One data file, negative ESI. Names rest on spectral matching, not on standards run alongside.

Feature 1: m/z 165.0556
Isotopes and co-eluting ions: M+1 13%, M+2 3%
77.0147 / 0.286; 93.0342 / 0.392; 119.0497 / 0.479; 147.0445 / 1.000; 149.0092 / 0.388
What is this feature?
The ion is C9H9O3-. Confidence 1.00. It comes off at 1.3 min. CE 35.
Annotated peaks: 147.0445 C9H7O2- loss of H2O; 119.0497 C8H7O- loss of CH2O2; 93.0342 C6H5O- loss of C3H4O2

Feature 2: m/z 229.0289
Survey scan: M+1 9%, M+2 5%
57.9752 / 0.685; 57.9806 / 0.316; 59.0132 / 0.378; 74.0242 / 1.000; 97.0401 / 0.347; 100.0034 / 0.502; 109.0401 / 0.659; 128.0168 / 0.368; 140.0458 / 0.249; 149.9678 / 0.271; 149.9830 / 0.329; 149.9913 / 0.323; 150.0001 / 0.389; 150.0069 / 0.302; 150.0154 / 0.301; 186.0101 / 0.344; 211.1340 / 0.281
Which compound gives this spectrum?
Ion formula probably C8H9N2O4S-. Confidence 0.77. It comes off at 1.3 min. CE 35.
Annotated peaks: 186.0101 C6H6N2O3S-•; 128.0168 C5H6NOS-; 109.0401 C5H5N2O-; 100.0034 C3H2NO3-; 97.0401 C4H5N2O-; 74.0242 C2H4NO2-; 59.0132 C2H3O2-; 57.9752 CNS-

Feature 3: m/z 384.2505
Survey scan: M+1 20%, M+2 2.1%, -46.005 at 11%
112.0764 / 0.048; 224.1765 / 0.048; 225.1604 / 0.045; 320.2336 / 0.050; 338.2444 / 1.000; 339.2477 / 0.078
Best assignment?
The ion is C19H34N3O5-. Confidence 0.99. It comes off at 1.4 min. CE 35.
Annotated peaks: 338.2444 C18H32N3O3- loss of CH2O2; 320.2336 C18H30N3O2- loss of CH2O2 + H2O; 225.1604 C12H21N2O2-; 224.1765 C12H22N3O-; 112.0764 C6H10NO-

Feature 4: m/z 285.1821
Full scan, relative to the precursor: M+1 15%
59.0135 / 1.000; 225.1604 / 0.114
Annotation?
The ion is C14H25N2O4-. Confidence 0.99. It comes off at 1.4 min. CE 35.
Possible structures for C12H22N2O2 [M+CH3COO]- (probability): 1,8-diazacyclotetradecane-2,7-dione, O=C1CCCCC(=O)NCCCCCCN1 (0.22); other (0.78)
Annotated peaks: 225.1604 C12H21N2O2- loss of C2H4O2; 59.0135 C2H3O2-

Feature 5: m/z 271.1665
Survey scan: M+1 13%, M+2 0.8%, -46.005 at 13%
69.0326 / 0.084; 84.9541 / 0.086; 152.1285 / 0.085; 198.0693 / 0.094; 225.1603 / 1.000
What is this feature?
The ion is C13H23N2O4-. Confidence 0.93. It comes off at 1.4 min. CE 35.
Annotated peaks: 225.1603 C12H21N2O2- loss of CH2O2

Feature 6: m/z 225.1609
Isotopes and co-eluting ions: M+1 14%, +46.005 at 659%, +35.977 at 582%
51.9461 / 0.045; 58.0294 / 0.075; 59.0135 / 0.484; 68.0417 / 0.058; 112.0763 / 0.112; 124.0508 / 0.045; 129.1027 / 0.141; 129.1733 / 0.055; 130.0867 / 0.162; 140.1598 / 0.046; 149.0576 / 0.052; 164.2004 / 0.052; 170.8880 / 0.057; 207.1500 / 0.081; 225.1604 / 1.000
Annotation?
The ion is C12H21N2O2-. Confidence 0.91. It comes off at 1.4 min. CE 35.
Annotated peaks: 225.1604 C12H21N2O2- precursor; 207.1500 C12H19N2O- loss of H2O; 130.0867 C6H12NO2- loss of C6H9N; 129.1027 C6H13N2O- loss of C6H8O; 112.0763 C6H10NO-; 59.0135 C2H3O2-; 58.0294 C2H4NO-

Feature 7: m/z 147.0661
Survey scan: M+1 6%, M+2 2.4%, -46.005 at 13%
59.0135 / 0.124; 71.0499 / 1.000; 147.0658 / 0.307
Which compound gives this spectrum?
The ion is C6H11O4-. Confidence 0.99. It comes off at 1.4 min. CE 35.
Annotated peaks: 147.0658 C6H11O4- precursor; 71.0499 C4H7O- loss of C2H4O3; 59.0135 C2H3O2- loss of C4H8O2

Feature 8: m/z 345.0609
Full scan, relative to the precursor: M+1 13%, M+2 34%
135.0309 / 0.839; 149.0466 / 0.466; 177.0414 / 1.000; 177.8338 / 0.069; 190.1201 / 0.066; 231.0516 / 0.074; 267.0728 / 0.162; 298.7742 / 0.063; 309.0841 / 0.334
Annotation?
Ion C12H14ClN4O6-, likely [M+Cl]- of C12H14N4O6; structure open. Confidence 0.98. It comes off at 1.7 min. CE 35.
Possible structures for C12H14N4O6 [M+Cl]- (probability): CC(=O)OCC1OC(n2cnc3c(=O)[nH]cnc32)C(O)C1O (0.10); other (0.90)
Annotated peaks: 267.0728 C10H11N4O5- loss of C2H3ClO; 231.0516 C10H7N4O3-; 177.0414 C7H5N4O2-; 149.0466 C6H5N4O-; 135.0309 C5H3N4O-

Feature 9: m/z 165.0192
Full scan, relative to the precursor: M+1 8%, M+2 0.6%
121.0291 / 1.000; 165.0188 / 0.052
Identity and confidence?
Ion C8H5O4-, likely [M-H]- of C8H6O4; structure open. Confidence 0.88. It comes off at 1.7 min. CE 35.
Annotated peaks: 165.0188 C8H5O4- precursor; 121.0291 C7H5O2- loss of CO2

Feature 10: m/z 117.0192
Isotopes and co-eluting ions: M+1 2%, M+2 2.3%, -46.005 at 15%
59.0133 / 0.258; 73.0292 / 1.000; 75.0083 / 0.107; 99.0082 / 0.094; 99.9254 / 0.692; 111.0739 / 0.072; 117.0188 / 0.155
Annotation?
The ion is C4H5O4-. Confidence 1.00. It comes off at 2.1 min. CE 35.
Annotated peaks: 117.0188 C4H5O4- precursor; 99.0082 C4H3O3- loss of H2O; 75.0083 C2H3O3- loss of C2H2O; 73.0292 C3H5O2- loss of CO2; 59.0133 C2H3O2- loss of C2H2O2

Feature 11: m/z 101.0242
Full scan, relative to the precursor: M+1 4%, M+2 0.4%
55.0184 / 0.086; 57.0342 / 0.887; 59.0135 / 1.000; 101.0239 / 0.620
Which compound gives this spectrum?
The ion is C4H5O3-. Confidence 0.98. It comes off at 2.2 min. CE 35.
Annotated peaks: 101.0239 C4H5O3- precursor; 59.0135 C2H3O2- loss of C2H2O; 57.0342 C3H5O- loss of CO2; 55.0184 C3H3O- loss of CH2O2

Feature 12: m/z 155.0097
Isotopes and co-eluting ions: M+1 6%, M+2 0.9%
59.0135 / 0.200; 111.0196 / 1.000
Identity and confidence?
Ion C5H3N2O4-, likely [M-H]- of C5H4N2O4; structure open. Confidence 0.97. It comes off at 2.3 min. CE 35.
Possible structures for C5H4N2O4 [M-H]- (probability): Orotic acid, O=C(O)c1cc(O)nc(O)n1 (0.15); other (0.85)
Annotated peaks: 111.0196 C4H3N2O2- loss of CO2; 59.0135 C2H3O2- loss of C3N2O2

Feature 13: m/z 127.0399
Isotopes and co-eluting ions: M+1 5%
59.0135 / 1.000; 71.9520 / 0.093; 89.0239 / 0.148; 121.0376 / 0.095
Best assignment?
The ion is C6H7O3-. Confidence 0.95. It comes off at 2.4 min. CE 35.
Annotated peaks: 89.0239 C3H5O3- loss of C3H2; 59.0135 C2H3O2- loss of C4H4O

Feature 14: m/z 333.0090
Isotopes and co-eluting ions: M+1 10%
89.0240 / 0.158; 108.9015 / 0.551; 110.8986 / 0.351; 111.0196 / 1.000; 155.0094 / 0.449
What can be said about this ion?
The ion is C10H6N4NaO8-. This ion alone may not settle the call. Confidence 0.90. It comes off at 2.4 min. CE 35.
Annotated peaks: 155.0094 C5H3N2O4-; 111.0196 C4H3N2O2-

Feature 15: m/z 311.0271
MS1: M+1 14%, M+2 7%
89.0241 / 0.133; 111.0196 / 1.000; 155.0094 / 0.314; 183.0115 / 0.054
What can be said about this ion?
The ion is C10H7N4O8-. Confidence 0.92. It comes off at 2.4 min. CE 35.
Annotated peaks: 155.0094 C5H3N2O4-; 111.0196 C4H3N2O2-

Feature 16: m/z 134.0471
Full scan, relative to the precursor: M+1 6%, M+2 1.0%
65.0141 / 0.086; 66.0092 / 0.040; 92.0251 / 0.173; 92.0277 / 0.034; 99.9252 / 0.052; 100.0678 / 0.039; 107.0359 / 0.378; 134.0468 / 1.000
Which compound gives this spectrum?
Adenine, C5H5N5, [M-H]-, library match (level 2). SMILES Nc1ncnc2[nH]cnc12. Belongs to Organoheterocyclic compounds > Imidazopyrimidines. It comes off at 2.4 min. CE 35.
Annotated peaks: 134.0468 C5H4N5- precursor; 107.0359 C4H3N4- loss of HCN; 92.0251 C4H2N3- loss of CH2N2; 65.0141 C3HN2- loss of C2H3N3

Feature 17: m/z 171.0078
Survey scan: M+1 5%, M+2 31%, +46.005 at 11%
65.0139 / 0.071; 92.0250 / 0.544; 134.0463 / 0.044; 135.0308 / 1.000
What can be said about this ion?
The ion is C5H4ClN4O-. Confidence 1.00. It comes off at 2.6 min. CE 35.
Possible structures for C5H4N4O [M+Cl]- (probability): Hypoxanthine, Oc1ncnc2nc[nH]c12 (0.30); other (0.70)
Annotated peaks: 135.0308 C5H3N4O- loss of HCl; 92.0250 C4H2N3- loss of CH2ClNO; 65.0139 C3HN2-

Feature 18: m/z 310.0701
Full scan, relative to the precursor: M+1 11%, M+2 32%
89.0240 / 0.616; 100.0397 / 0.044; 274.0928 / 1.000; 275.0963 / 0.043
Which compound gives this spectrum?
Ion C11H17ClNO7-, likely [M+Cl]- of C11H17NO7; structure open. Confidence 0.90. It comes off at 2.6 min. CE 35.
Possible structures for C11H17NO7 [M+Cl]- (probability): CC(O)=NC1C2OCC(O2)C(O)C1OC(C)C(=O)O (0.48); CC(=O)NC1C2COC(O2)C(O)C1OC(C)C(=O)O (0.03); other (0.49)
Annotated peaks: 274.0928 C11H16NO7- loss of HCl; 100.0397 C4H6NO2-; 89.0240 C3H5O3-

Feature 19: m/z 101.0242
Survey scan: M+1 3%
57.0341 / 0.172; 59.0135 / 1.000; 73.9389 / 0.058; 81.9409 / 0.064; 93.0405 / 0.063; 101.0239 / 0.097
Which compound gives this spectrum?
The ion is C4H5O3-. Confidence 0.94. It comes off at 2.6 min. CE 35.
Annotated peaks: 101.0239 C4H5O3- precursor; 59.0135 C2H3O2- loss of C2H2O; 57.0341 C3H5O- loss of CO2

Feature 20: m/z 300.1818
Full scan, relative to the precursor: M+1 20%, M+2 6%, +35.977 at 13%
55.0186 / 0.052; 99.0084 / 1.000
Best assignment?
Ion C15H26NO5-, likely [M-H]- of C15H27NO5; structure open. Confidence 0.97. It comes off at 2.7 min. CE 35.
Annotated peaks: 99.0084 C4H3O3-; 55.0186 C3H3O-

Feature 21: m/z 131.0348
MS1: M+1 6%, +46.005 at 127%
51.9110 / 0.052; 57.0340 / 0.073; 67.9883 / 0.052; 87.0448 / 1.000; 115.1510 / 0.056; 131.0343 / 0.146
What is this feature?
The ion is C5H7O4-. Confidence 0.99. It comes off at 2.8 min. CE 35.
Possible structures for C5H8O4 [M-H]- (probability): 2-hydroxy-2-methyl-3-oxobutanoic acid, CC(=O)C(C)(O)C(=O)O (0.13); Dimethylmalonic acid, CC(C)(C(=O)O)C(=O)O (0.11); other (0.76)
Annotated peaks: 131.0343 C5H7O4- precursor; 87.0448 C4H7O2- loss of CO2; 57.0340 C3H5O- loss of C2H2O3

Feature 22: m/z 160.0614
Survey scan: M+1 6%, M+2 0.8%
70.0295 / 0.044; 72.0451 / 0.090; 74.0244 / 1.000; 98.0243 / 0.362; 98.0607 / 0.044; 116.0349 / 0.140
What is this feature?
Level 2: C6H11NO4 | [M-H]- | CC(=O)NC(C(=O)O)C(C)O. It comes off at 2.8 min. CE 35.
Annotated peaks: 116.0349 C4H6NO3- loss of C2H4O; 98.0243 C4H4NO2- loss of C2H6O2; 74.0244 C2H4NO2- glycinate; 72.0451 C3H6NO- loss of C3H4O3; 70.0295 C3H4NO- loss of C3H6O3

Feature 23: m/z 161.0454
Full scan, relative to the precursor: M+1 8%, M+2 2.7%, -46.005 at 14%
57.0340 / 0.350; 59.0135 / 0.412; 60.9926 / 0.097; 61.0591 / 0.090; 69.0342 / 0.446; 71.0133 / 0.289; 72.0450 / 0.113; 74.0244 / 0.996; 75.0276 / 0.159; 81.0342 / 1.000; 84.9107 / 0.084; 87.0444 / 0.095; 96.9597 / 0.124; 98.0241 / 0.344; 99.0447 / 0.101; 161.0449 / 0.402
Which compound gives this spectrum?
The ion is C6H9O5-. Confidence 0.98. It comes off at 2.8 min. CE 35.
Annotated peaks: 161.0449 C6H9O5- precursor; 99.0447 C5H7O2- loss of CH2O3; 87.0444 C4H7O2- loss of C2H2O3; 81.0342 C5H5O- loss of CH4O4; 71.0133 C3H3O2- loss of C3H6O3; 69.0342 C4H5O- loss of C2H4O4; 60.9926 CHO3-; 59.0135 C2H3O2-; 57.0340 C3H5O-

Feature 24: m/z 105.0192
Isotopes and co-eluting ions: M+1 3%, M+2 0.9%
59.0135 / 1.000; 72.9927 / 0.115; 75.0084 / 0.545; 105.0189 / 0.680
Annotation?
The ion is C3H5O4-. Confidence 1.00. It comes off at 2.8 min. CE 35.
Annotated peaks: 105.0189 C3H5O4- precursor; 75.0084 C2H3O3- loss of CH2O; 72.9927 C2HO3- loss of CH4O; 59.0135 C2H3O2- loss of CH2O2

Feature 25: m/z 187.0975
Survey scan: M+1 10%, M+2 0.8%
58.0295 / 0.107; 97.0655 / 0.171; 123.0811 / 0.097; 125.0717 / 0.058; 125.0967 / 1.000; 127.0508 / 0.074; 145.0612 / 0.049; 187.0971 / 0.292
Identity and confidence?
Tentative: Azelaic acid (C9H16O4, [M-H]-), O=C(O)CCCCCCCC(=O)O, or a close isomer. Lipid shorthand: FA 9:1;O2. It comes off at 2.8 min. CE 35.
Annotated peaks: 187.0971 C9H15O4- precursor; 125.0967 C8H13O- loss of CH2O3; 123.0811 C8H11O- loss of CH2O2 + H2O; 97.0655 C6H9O- loss of C3H6O3

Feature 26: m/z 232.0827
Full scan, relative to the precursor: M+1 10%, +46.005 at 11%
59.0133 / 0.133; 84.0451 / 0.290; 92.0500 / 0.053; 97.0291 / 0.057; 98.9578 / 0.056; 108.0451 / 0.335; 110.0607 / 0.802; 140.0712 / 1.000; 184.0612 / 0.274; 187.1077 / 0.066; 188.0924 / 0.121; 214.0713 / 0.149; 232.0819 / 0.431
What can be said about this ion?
Ion C9H14NO6-, likely [M-H]- of C9H15NO6; structure open. Confidence 0.91. It comes off at 2.8 min. CE 35.
Annotated peaks: 232.0819 C9H14NO6- precursor; 214.0713 C9H12NO5- loss of H2O; 188.0924 C8H14NO4- loss of CO2; 184.0612 C8H10NO4- loss of CH4O2; 140.0712 C7H10NO2- loss of C2H4O4; 110.0607 C6H8NO-; 108.0451 C6H6NO-; 97.0291 C5H5O2-; 92.0500 C6H6N-; 84.0451 C4H6NO-; 59.0133 C2H3O2-

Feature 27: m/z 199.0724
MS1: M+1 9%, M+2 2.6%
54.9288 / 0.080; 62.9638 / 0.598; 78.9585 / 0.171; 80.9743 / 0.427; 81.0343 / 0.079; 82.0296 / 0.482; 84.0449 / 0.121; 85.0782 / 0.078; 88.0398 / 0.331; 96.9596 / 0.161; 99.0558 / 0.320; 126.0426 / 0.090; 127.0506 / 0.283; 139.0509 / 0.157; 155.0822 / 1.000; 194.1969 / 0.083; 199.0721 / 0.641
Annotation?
The ion is C8H11N2O4-. Likely class: Carboxylic acids and derivatives. Confidence 1.00. It comes off at 2.8 min. CE 35.
Annotated peaks: 199.0721 C8H11N2O4- precursor; 155.0822 C7H11N2O2- loss of CO2; 139.0509 C6H7N2O2- loss of C2H4O2; 127.0506 C5H7N2O2- loss of C3H4O2; 99.0558 C4H7N2O-; 88.0398 C3H6NO2-; 84.0449 C4H6NO-; 82.0296 C4H4NO-; 81.0343 C5H5O-

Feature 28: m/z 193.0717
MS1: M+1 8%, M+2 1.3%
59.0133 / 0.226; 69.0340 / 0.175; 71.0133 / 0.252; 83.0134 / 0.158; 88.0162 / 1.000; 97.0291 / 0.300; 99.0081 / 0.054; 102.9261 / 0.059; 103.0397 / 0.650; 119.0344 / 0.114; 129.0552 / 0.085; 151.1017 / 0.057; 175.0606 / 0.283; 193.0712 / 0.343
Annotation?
The ion is C7H13O6-. Confidence 0.98. It comes off at 2.8 min. CE 35.
Annotated peaks: 193.0712 C7H13O6- precursor; 175.0606 C7H11O5- loss of H2O; 129.0552 C6H9O3- loss of CH2O2 + H2O; 119.0344 C4H7O4- loss of C3H6O2; 103.0397 C4H7O3- loss of C3H6O3; 99.0081 C4H3O3- loss of C3H10O3; 97.0291 C5H5O2- loss of C2H8O4; 83.0134 C4H3O2-; 71.0133 C3H3O2-; 69.0340 C4H5O-; 59.0133 C2H3O2-

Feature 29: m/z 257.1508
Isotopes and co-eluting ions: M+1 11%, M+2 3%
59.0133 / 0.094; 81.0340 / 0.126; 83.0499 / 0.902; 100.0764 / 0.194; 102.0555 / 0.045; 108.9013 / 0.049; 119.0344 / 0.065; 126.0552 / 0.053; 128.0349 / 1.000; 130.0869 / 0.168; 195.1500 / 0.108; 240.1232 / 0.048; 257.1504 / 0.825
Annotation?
The ion is C12H21N2O4-. Confidence 0.95. It comes off at 2.8 min. CE 35.
Annotated peaks: 257.1504 C12H21N2O4- precursor; 240.1232 C12H18NO4- loss of NH3; 195.1500 C11H19N2O- loss of CH2O3; 130.0869 C6H12NO2-; 128.0349 C5H6NO3-; 126.0552 C6H8NO2-; 119.0344 C4H7O4-; 102.0555 C4H8NO2-; 100.0764 C5H10NO-; 83.0499 C5H7O-; 81.0340 C5H5O-; 59.0133 C2H3O2-

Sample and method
Sample origin: Vibrio cholerae
MS platform: Thermo Fusion Orbitrap
Study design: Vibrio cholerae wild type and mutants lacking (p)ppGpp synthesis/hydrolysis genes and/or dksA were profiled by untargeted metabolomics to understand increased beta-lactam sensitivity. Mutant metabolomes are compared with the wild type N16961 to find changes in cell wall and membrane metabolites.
Material: bacterial cells
Strain: N16961 background
Method: hilic neg
Run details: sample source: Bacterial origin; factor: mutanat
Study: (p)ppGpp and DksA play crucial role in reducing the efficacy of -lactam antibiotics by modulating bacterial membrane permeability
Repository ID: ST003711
